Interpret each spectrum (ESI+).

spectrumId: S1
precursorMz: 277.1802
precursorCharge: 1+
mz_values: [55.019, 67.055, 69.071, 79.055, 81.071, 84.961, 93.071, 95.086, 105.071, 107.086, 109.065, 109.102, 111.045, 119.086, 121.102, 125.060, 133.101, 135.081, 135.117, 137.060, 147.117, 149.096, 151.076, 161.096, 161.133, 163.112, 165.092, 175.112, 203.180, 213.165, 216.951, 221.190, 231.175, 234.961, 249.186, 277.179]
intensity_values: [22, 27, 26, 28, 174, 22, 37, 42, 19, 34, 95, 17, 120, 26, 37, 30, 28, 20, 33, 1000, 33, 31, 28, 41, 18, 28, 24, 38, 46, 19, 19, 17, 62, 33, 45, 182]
annotation: [null, null, null, null, "C6H9+", null, null, "C7H11+", null, null, "C7H9O+", null, "C6H7O2+", null, null, null, null, null, null, "C8H9O2+", null, null, null, "C11H13O+", null, null, null, null, "C15H23+ (C2H2O3 lost)", null, null, null, "C16H23O+ (CH2O2 lost)", null, "C16H25O2+ (CO lost)", "precursor"]
Assignment: The ion is C17H25O3+. Retention time: 3.4 min.

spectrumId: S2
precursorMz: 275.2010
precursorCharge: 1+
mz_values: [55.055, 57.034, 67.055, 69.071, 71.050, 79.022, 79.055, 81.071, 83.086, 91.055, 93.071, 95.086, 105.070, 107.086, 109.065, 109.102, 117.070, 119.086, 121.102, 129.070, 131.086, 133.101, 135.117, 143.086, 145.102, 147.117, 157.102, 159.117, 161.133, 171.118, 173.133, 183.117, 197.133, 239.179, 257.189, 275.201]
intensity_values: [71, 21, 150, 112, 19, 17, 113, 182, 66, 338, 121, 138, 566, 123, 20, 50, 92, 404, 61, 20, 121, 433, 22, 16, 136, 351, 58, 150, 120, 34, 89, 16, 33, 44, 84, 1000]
annotation: ["C4H7+", null, "C5H7+", "C5H9+", null, null, "C6H7+", "C6H9+", "C6H11+", "C7H7+", "C7H9+", "C7H11+", "C8H9+", "C8H11+", null, "C8H13+", "C9H9+", "C9H11+", "C9H13+", null, "C10H11+", "C10H13+", null, null, "C11H13+", "C11H15+", "C12H13+", "C12H15+", "C12H17+", "C13H15+", "C13H17+", null, "C15H17+ (C3H10O2 lost)", "C18H23+ (2 H2O lost)", "C18H25O+ (H2O lost)", "precursor"]
Assignment: The ion is C18H27O2+. Retention time: 3.4 min.

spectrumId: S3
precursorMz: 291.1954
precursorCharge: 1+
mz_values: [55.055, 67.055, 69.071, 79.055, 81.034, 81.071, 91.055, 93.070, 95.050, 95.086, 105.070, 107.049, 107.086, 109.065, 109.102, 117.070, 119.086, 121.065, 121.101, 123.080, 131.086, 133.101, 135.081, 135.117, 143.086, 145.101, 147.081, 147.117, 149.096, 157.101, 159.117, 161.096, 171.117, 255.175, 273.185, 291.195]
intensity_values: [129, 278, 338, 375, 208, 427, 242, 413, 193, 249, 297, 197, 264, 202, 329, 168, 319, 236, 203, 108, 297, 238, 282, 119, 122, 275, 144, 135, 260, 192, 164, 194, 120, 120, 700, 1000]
annotation: ["C4H7+", "C5H7+", "C5H9+", "C6H7+", "C5H5O+", "C6H9+", "C7H7+", "C7H9+", "C6H7O+", "C7H11+", "C8H9+", "C7H7O+", "C8H11+", "C7H9O+", "C8H13+", "C9H9+", "C9H11+", "C8H9O+", "C9H13+", "C8H11O+", "C10H11+", "C10H13+", "C9H11O+", "C10H15+", "C11H11+", "C11H13+", "C10H11O+", "C11H15+", "C10H13O+", "C12H13+", "C12H15+", "C11H13O+", "C13H15+", "C18H23O+ (2 H2O lost)", "C18H25O2+ (H2O lost)", "precursor"]
Assignment: The ion is C18H27O3+. Retention time: 3.6 min.

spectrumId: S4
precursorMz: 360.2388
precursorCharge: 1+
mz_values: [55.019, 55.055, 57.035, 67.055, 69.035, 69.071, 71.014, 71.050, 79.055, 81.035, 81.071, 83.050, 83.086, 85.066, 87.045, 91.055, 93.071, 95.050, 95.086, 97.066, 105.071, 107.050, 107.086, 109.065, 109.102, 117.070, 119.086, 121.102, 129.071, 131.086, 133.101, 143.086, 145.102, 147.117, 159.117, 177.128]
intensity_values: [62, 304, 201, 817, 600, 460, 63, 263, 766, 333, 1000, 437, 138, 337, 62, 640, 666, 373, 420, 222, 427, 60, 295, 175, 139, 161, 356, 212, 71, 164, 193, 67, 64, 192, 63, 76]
annotation: ["C3H3O+", "C4H7+", "C3H5O+", "C5H7+", "C4H5O+", "C5H9+", "C3H3O2+", "C4H7O+", "C6H7+", "C5H5O+", "C6H9+", "C5H7O+", "C6H11+", "C5H9O+", "C4H7O2+", "C7H7+", "C7H9+", "C6H7O+", "C7H11+", "C6H9O+", "C8H9+", "C7H7O+", "C8H11+", "C7H9O+", "C8H13+", "C9H9+", "C9H11+", "C9H13+", "C10H9+", "C10H11+", "C10H13+", "C11H11+", "C11H13+", "C11H15+", "C12H15+", "C12H17O+"]
Assignment: C18H34NO6+; most likely C18H30O6 as [M+NH4]+. No structure assigned. Retention time: 3.6 min.

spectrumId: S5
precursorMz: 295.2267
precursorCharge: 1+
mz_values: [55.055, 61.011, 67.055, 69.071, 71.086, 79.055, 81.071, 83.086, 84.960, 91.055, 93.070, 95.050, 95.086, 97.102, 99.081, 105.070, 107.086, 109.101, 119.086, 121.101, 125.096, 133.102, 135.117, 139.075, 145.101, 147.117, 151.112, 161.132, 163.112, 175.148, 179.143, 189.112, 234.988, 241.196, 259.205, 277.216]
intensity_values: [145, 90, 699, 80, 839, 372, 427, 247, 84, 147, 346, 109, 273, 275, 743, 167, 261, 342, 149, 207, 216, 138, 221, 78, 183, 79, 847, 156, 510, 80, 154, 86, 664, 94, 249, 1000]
annotation: ["C4H7+", null, "C5H7+", "C5H9+", "C5H11+", "C6H7+", "C6H9+", "C6H11+", null, "C7H7+", "C7H9+", "C6H7O+", "C7H11+", "C7H13+", "C6H11O+", "C8H9+", "C8H11+", "C8H13+", "C9H11+", "C9H13+", "C8H13O+", "C10H13+", "C10H15+", "C8H11O2+", "C11H13+", "C11H15+", "C10H15O+", "C12H17+", "C11H15O+", "C13H19+", "C12H19O+", null, null, "C18H25+ (3 H2O lost)", "C18H27O+ (2 H2O lost)", "C18H29O2+ (H2O lost)"]
Assignment: The ion is C18H31O3+. Retention time: 3.6 min.

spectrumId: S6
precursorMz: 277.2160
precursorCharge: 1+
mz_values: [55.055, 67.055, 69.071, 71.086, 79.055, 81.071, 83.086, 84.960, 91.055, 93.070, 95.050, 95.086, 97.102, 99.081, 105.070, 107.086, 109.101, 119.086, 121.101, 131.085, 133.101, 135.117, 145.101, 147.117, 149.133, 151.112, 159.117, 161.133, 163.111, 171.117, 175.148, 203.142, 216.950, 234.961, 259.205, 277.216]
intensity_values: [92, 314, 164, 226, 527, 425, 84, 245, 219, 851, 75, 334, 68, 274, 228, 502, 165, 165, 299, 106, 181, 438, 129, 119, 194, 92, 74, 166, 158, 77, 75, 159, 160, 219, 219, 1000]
annotation: ["C4H7+", "C5H7+", "C5H9+", "C5H11+", "C6H7+", "C6H9+", "C6H11+", null, "C7H7+", "C7H9+", "C6H7O+", "C7H11+", "C7H13+", "C6H11O+", "C8H9+", "C8H11+", "C8H13+", "C9H11+", "C9H13+", "C10H11+", "C10H13+", "C10H15+", "C11H13+", "C11H15+", "C11H17+", "C10H15O+", "C12H15+", "C12H17+", "C11H15O+", null, "C13H19+", "C14H19O+ (C4H10O lost)", null, null, "C18H27O+ (H2O lost)", "precursor"]
Assignment: The ion is C18H29O2+. May be an in-source fragment of S5. Retention time: 3.6 min.

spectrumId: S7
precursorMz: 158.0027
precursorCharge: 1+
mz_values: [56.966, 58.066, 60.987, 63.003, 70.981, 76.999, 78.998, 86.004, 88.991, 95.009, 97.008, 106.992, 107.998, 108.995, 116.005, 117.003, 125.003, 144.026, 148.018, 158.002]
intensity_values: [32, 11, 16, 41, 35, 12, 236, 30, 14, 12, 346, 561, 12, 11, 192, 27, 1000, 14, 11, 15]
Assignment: No confident match or formula. Retention time: 3.6 min.

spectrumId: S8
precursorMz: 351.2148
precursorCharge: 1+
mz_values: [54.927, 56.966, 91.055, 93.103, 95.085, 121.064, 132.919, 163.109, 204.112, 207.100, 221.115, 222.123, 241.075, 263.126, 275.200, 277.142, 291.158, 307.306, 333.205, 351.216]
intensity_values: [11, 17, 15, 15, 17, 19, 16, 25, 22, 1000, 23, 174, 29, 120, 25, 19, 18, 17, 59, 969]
annotation: [null, null, null, null, null, null, null, null, null, "C10H16NaO3+", null, null, null, "C13H20NaO4+ (C5H12O lost)", null, null, null, null, "C18H30NaO4+ (H2O lost)", "precursor"]
Assignment: C18H32NaO5+; most likely C18H32O5 as [M+Na]+. No structure assigned. Retention time: 3.7 min.

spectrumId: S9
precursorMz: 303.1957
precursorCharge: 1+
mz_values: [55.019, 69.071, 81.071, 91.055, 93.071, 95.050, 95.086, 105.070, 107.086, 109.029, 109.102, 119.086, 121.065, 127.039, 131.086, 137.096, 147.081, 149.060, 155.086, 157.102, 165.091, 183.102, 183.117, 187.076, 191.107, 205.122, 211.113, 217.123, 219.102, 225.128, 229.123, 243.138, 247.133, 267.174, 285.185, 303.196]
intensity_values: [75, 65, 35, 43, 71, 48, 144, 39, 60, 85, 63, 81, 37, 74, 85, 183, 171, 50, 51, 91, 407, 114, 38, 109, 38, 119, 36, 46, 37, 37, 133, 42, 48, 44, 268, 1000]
annotation: ["C3H3O+", "C5H9+", "C6H9+", "C7H7+", "C7H9+", "C6H7O+", "C7H11+", "C8H9+", "C8H11+", "C6H5O2+", "C8H13+", "C9H11+", "C8H9O+", "C6H7O3+", "C10H11+", "C9H13O+", "C10H11O+", "C9H9O2+", "C12H11+", "C12H13+", "C10H13O2+", "C10H15O3+", "C14H15+", "C12H11O2+", "C12H15O2+", "C13H17O2+ (C6H10O lost)", null, "C14H17O2+ (C5H10O lost)", "C13H15O3+ (C6H12 lost)", "C16H17O+ (C3H10O2 lost)", "C15H17O2+ (C4H10O lost)", "C16H19O2+ (C3H8O lost)", "C15H19O3+ (C4H8 lost)", "C19H23O+ (2 H2O lost)", "C19H25O2+ (H2O lost)", "precursor"]
Assignment: The ion is C19H27O3+. Retention time: 3.7 min.

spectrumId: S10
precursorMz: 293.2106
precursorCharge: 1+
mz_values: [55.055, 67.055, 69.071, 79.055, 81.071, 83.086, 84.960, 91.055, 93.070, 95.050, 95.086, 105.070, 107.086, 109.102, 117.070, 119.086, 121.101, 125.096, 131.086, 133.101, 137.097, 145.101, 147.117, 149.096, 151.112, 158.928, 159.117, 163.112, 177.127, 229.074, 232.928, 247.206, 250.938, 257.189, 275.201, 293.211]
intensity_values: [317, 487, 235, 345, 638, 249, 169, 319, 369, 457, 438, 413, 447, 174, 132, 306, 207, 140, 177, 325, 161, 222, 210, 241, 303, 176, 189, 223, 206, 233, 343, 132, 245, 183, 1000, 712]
annotation: ["C4H7+", "C5H7+", "C5H9+", "C6H7+", "C6H9+", "C6H11+", null, "C7H7+", "C7H9+", "C6H7O+", "C7H11+", "C8H9+", "C8H11+", "C8H13+", "C9H9+", "C9H11+", "C9H13+", "C8H13O+", "C10H11+", "C10H13+", "C9H13O+", "C11H13+", "C11H15+", "C10H13O+", "C10H15O+", null, "C12H15+", "C11H15O+", "C12H17O+", null, null, "C17H27O+ (CH2O2 lost)", null, "C18H25O+ (2 H2O lost)", "C18H27O2+ (H2O lost)", "precursor"]
Assignment: The ion is C18H29O3+. Class: Fatty Acyls. Retention time: 3.8 min.

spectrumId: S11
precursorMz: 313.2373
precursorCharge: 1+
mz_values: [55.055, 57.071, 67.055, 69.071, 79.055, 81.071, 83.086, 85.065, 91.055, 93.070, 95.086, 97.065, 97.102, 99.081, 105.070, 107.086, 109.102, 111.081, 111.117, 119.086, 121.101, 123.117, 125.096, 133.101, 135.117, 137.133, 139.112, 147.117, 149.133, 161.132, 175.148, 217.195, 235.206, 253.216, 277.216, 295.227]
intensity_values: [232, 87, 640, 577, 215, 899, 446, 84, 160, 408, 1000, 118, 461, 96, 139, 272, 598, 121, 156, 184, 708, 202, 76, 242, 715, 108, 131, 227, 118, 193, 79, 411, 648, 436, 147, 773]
annotation: ["C4H7+", "C4H9+", "C5H7+", "C5H9+", "C6H7+", "C6H9+", "C6H11+", "C5H9O+", "C7H7+", "C7H9+", "C7H11+", "C6H9O+", "C7H13+", "C6H11O+", "C8H9+", "C8H11+", "C8H13+", "C7H11O+", "C8H15+", "C9H11+", "C9H13+", "C9H15+", "C8H13O+", "C10H13+", "C10H15+", "C10H17+", "C9H15O+", "C11H15+", "C11H17+", "C12H17+", null, null, null, null, "C18H29O2+ (2 H2O lost)", "C18H31O3+ (H2O lost)"]
Assignment: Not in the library, but it fragments like FA 18:2;O offset by +15.9949 = +O. Likely C18H32O4, observed as [M+H]+. Probably an extra oxygen (hydroxylated or oxidized form); the site is not known. The scaffold is a hypothesis. Retention time: 3.8 min.

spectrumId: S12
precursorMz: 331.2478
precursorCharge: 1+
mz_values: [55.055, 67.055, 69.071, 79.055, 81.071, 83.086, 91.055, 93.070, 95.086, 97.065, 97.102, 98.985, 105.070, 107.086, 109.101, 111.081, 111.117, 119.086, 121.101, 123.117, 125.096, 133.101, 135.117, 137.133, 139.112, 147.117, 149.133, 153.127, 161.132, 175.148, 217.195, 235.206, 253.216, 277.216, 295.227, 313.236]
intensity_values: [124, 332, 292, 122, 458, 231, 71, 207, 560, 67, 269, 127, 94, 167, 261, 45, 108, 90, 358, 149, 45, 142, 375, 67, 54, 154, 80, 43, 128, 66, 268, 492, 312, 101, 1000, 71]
annotation: ["C4H7+", "C5H7+", "C5H9+", "C6H7+", "C6H9+", "C6H11+", "C7H7+", "C7H9+", "C7H11+", "C6H9O+", "C7H13+", null, "C8H9+", "C8H11+", "C8H13+", "C7H11O+", "C8H15+", "C9H11+", "C9H13+", "C9H15+", "C8H13O+", "C10H13+", "C10H15+", "C10H17+", "C9H15O+", "C11H15+", "C11H17+", "C10H17O+", "C12H17+", "C13H19+", "C16H25+", "C16H27O+ (C2H8O4 lost)", "C16H29O2+ (C2H6O3 lost)", "C18H29O2+ (3 H2O lost)", "C18H31O3+ (2 H2O lost)", "C18H33O4+ (H2O lost)"]
Assignment: C18H35O5+; most likely C18H34O5 as [M+H]+. No structure assigned. Retention time: 3.8 min.

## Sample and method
Organism: Tabernaemontana coffeoides
Acquired on: Q Exactive
Extract: ethyl acetate (100%)
Material: leaves
Method: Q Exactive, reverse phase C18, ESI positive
Project: sdiv ecometabolomics toydataset
Repository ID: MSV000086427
